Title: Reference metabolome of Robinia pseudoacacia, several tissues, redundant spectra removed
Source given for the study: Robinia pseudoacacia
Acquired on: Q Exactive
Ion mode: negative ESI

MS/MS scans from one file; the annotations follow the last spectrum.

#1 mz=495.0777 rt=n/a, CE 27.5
over 10%: 271.025, 137.024 [C7H5O3-], 183.045 [C12H7O2-]
up to 10%: 451.087, 227.035 [C13H7O4-], 243.030 [C13H7O5-], 151.004, 59.014 [C2H3O2-], 244.037, 203.035, 245.045, 272.028, 161.025, 121.030, 71.014, 89.024, 199.040, 333.097, 65.003, 215.035, 185.025, 107.014, 201.020, 89.003, 171.046, 125.025, 129.035, 159.045
#2 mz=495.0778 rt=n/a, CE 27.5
over 10%: 271.025, 137.024 [C7H5O3-]
up to 10%: 183.045 [C12H7O2-], 243.030 [C13H7O5-], 227.035 [C13H7O4-], 151.003, 59.014 [C2H3O2-], 71.014 [C3H3O2-], 272.028, 199.040, 89.025, 89.003, 61.988, 88.988, 203.035, 242.023, 171.045, 121.030, 185.024, 159.045, 161.024, 65.003, 201.019, 215.035, 315.182, 85.030
#3 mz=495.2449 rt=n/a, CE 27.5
over 10%: 103.040 [C4H7O3-], 59.014 [C2H3O2-]
up to 10%: 61.988, 57.034 [C3H5O-], 435.223, 71.014, 85.030, 101.024, 327.218
#4 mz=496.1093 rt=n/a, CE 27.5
over 10%: 61.988, 271.061 [C15H11O5-]
up to 10%: 433.114, 151.004, 119.050, 59.014
#5 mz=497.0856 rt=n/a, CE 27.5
over 10%: 461.109 [C22H21O11-], 255.030, 283.025, 446.085, 298.048 [C16H10O6-•], 61.988
up to 10%: 299.055 [C10H16ClO8-], 284.032, 462.112, 297.039 [C10H14ClO8-], 279.087, 57.035 [C3H5O-], 59.014, 313.035, 99.045, 101.024, 269.045
#6 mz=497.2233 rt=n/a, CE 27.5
over 10%: 437.202 [C19H33O11-], 71.014 [C3H3O2-], 59.014 [C2H3O2-], 89.024 [C3H5O3-], 101.024 [C4H5O3-], 85.029 [C4H5O2-], 305.160, 113.025 [C5H5O3-], 73.029 [C3H5O2-], 131.035 [C5H7O4-]
up to 10%: 149.046 [C5H9O5-], 161.046 [C6H9O5-], 96.960, 438.206, 125.025 [C6H5O3-], 83.014 [C4H3O2-], 99.009 [C4H3O3-], 111.009 [C5H3O3-], 293.088, 57.034, 143.108, 87.009, 55.019, 143.035, 233.066, 95.014, 191.056, 61.988, 75.009, 135.045
#7 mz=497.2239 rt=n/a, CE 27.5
over 10%: 497.224 [C21H37O13- (precursor)], 85.029 [C4H5O2-], 75.009 [C2H3O3-], 113.025 [C5H5O3-], 71.014 [C3H3O2-], 179.035 [C9H7O4-], 135.045 [C8H7O2-], 59.014 [C2H3O2-]
up to 10%: 335.077, 61.988, 99.009 [C4H3O3-], 101.024 [C4H5O3-], 87.009 [C3H3O3-], 135.030 [C4H7O5-], 73.030 [C3H5O2-], 72.993 [C2HO3-], 57.035 [C3H5O-], 95.014 [C5H3O2-], 161.024 [C9H5O3-], 89.024 [C3H5O3-], 175.025 [C6H7O6-], 83.014 [C4H3O2-], 93.035 [C6H5O-], 96.960, 137.024 [C7H5O3-], 115.003 [C4H3O4-], 321.192 [C15H29O7-], 55.019 [C3H3O-], 111.009 [C5H3O3-], 161.045 [C6H9O5-], 80.917, 166.050, 273.076, 117.020, 157.014, 167.035
#8 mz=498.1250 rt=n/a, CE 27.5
over 10%: 61.988, 273.077 [C15H13O5-]
up to 10%: 167.035 [C8H7O4-], 435.129
#9 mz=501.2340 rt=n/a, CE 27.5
over 10%: 59.014 [C2H3O2-], 99.045 [C5H7O2-], 57.034 [C3H5O-], 71.014 [C3H3O2-], 101.024 [C4H5O3-], 125.024 [C6H5O3-]
up to 10%: 113.024 [C5H5O3-], 357.192 [C18H29O7-], 85.029 [C4H5O2-], 89.024 [C3H5O3-], 61.988, 73.029 [C3H5O2-], 139.076 [C8H11O2-], 119.035, 161.046, 121.030, 181.123, 83.014, 83.050, 501.233 [C24H37O11- (precursor)], 399.204
#10 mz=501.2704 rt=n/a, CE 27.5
over 10%: 59.014 [C2H3O2-]
up to 10%: 101.024 [C4H5O3-], 71.014 [C3H3O2-], 89.024 [C3H5O3-], 113.024 [C5H5O3-], 399.238 [C21H35O7-], 73.029 [C3H5O2-], 119.035, 161.045, 179.056, 85.029
#11 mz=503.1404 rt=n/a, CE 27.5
over 10%: 503.140 [C21H27O14- (precursor)], 119.050 [C8H7O-], 163.040 [C9H7O3-], 177.040 [C6H9O6-], 75.009 [C2H3O3-], 323.077 [C15H15O8-], 145.029 [C9H5O2-]
up to 10%: 71.014 [C3H3O2-], 129.019 [C5H5O4-], 85.029 [C4H5O2-], 195.051 [C6H11O7-], 59.014 [C2H3O2-], 87.009 [C3H3O3-], 341.087, 467.120 [C21H23O12-], 99.009 [C4H3O3-], 57.034 [C3H5O-], 205.051 [C11H9O4-], 161.060 [C10H9O2-], 72.993 [C2HO3-], 97.030, 120.053, 89.024, 141.019, 101.024, 117.034, 159.029, 325.094, 133.065, 305.064, 69.035
#12 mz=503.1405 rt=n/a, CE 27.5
over 10%: 503.140 [C21H27O14- (precursor)], 163.040 [C9H7O3-], 119.050 [C8H7O-], 177.040 [C6H9O6-], 75.009 [C2H3O3-], 71.014 [C3H3O2-], 85.030 [C4H5O2-], 129.019 [C5H5O4-]
up to 10%: 323.077 [C15H15O8-], 59.014 [C2H3O2-], 87.009 [C3H3O3-], 99.009 [C4H3O3-], 145.030 [C9H5O2-], 341.088 [C15H17O9-], 325.094 [C15H17O8-], 57.034 [C3H5O-], 72.993 [C2HO3-], 195.050, 205.050, 89.025, 159.030, 357.105, 101.025, 120.053, 164.043
#13 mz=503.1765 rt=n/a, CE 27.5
over 10%: 503.177 [C22H31O13- (precursor)], 165.092 [C10H13O2-], 75.009 [C2H3O3-], 71.014 [C3H3O2-], 85.029 [C4H5O2-], 113.024 [C5H5O3-], 99.009 [C4H3O3-], 59.014 [C2H3O2-], 96.960
up to 10%: 357.103, 87.009 [C3H3O3-], 135.030 [C4H7O5-], 89.024 [C3H5O3-], 106.042, 57.035 [C3H5O-], 277.056 [C10H13O9-], 72.993 [C2HO3-], 101.024 [C4H5O3-], 157.014 [C6H5O5-], 303.051, 179.071 [C10H11O3-], 125.025 [C6H5O3-], 175.025 [C6H7O6-], 163.040 [C9H7O3-], 83.014 [C4H3O2-], 119.050 [C8H7O-], 161.046 [C6H9O5-], 337.078 [C12H17O11-], 121.066 [C8H9O-], 73.029, 95.014, 117.019, 217.036, 61.988, 115.003, 143.035
#14 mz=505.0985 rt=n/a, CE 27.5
over 10%: 300.027 [C15H8O7-•], 505.098 [C23H21O13- (precursor)], 271.025, 301.035, 255.030, 243.030 [C13H7O5-], 151.004
up to 10%: 178.998, 272.030, 227.035 [C13H7O4-], 463.087, 163.003, 107.014, 254.022, 121.029 [C7H5O2-]
#15 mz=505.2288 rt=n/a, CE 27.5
over 10%: 209.118 [C12H17O3-], 59.014 [C2H3O2-], 253.093 [C9H17O8-]
up to 10%: 101.024 [C4H5O3-], 71.014 [C3H3O2-], 89.024, 210.122, 235.082, 113.024
#16 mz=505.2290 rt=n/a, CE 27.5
over 10%: 505.228 [C23H37O12- (precursor)], 211.170 [C13H23O2-], 209.118 [C12H17O3-], 71.014 [C3H3O2-], 59.014 [C2H3O2-], 85.030 [C4H5O2-], 113.024 [C5H5O3-], 101.024 [C4H5O3-], 283.061, 193.160 [C13H21O-], 89.024 [C3H5O3-]
up to 10%: 75.009 [C2H3O3-], 161.045 [C6H9O5-], 99.009 [C4H3O3-], 249.061, 343.285, 267.073 [C9H15O9-], 73.029 [C3H5O2-], 268.038 [C15H8O5-•], 87.009 [C3H3O3-], 95.014 [C5H3O2-], 72.993 [C2HO3-], 61.988, 253.092 [C9H17O8-], 443.227, 83.014 [C4H3O2-], 255.159, 119.035 [C4H7O4-], 57.034 [C3H5O-], 329.196, 78.959, 301.108, 55.019, 111.009, 194.082, 157.123
#17 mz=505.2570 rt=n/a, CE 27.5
over 10%: 277.217 [C18H29O2-], 505.257 [C24H42O9P- (precursor)], 152.996 [C3H6O5P-], 78.959 [O3P-]
up to 10%: 227.032 [C6H12O7P-], 278.220, 59.014
#18 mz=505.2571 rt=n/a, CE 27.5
over 10%: 277.217 [C18H29O2-], 505.255 [C24H42O9P- (precursor)], 152.996 [C3H6O5P-], 78.959 [O3P-], 280.236
up to 10%: 279.233 [C18H31O2-], 278.221, 227.032

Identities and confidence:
1 (495.0777): C21H19O14-; most likely C21H20O14 as [M-H]-. No structure assigned.
2 (495.0778): C21H19O14-; most likely C21H20O14 as [M-H]-. No structure assigned.
3 (495.2449): Ion formula C22H39O12-; adduct and structure open.
4 (496.1093): The ion is best explained as C21H22NO13-.
5 (497.0856): Ion formula C22H22ClO11-; adduct and structure open. Class: Flavonoids.
6 (497.2233): C21H37O13-; most likely C19H34O11 as [M+CH3COO]-. No structure assigned.
7 (497.2239): Ion formula C21H37O13-; adduct and structure open.
8 (498.1250): Level 4: C21H24NO13-.
9 (501.2340): C24H37O11-; most likely C24H38O11 as [M-H]-. No structure assigned.
10 (501.2704): Precursor ion composition C25H41O10-; no structure assigned.
11 (503.1404): C21H27O14-; most likely C21H28O14 as [M-H]-. No structure assigned.
Chance of each structure for C21H28O14 [M-H]-: 11% O=C(C=Cc1ccc(OC2OC(CO)C(O)C(O)C2O)cc1)OCC(O)C(O)C(O)C(O)C(=O)O (in silico); 89% something else
12 (503.1405): C21H27O14-; most likely C21H28O14 as [M-H]-. No structure assigned. Class: Organooxygen compounds.
Chance of each structure for C21H28O14 [M-H]-: 11% O=C(C=Cc1ccc(OC2OC(CO)C(O)C(O)C2O)cc1)OCC(O)C(O)C(O)C(O)C(=O)O (in silico); 89% something else
13 (503.1765): Ion formula C22H31O13-; adduct and structure open.
14 (505.0985): [M-H]-, C23H22O13, CC(=O)OCC1OC(Oc2c(-c3ccc(O)c(O)c3)oc3cc(O)cc(O)c3c2=O)C(O)C(O)C1O, Quercetin-3-O-glucosyl-6''-acetate [level 2] A positional isomer or stereoisomer could give the same spectrum. Class: Flavonoids.
15 (505.2288): Tentative composition C23H37O12-.
16 (505.2290): Ion formula C23H37O12-; adduct and structure open.
17 (505.2570): Lipid: LPG 18:3 (C24H43O9P, [M-H]-).
18 (505.2571): LPG 18:3, C24H43O9P, [M-H]-; lysophosphatidylglycerol by its class-specific fragments.
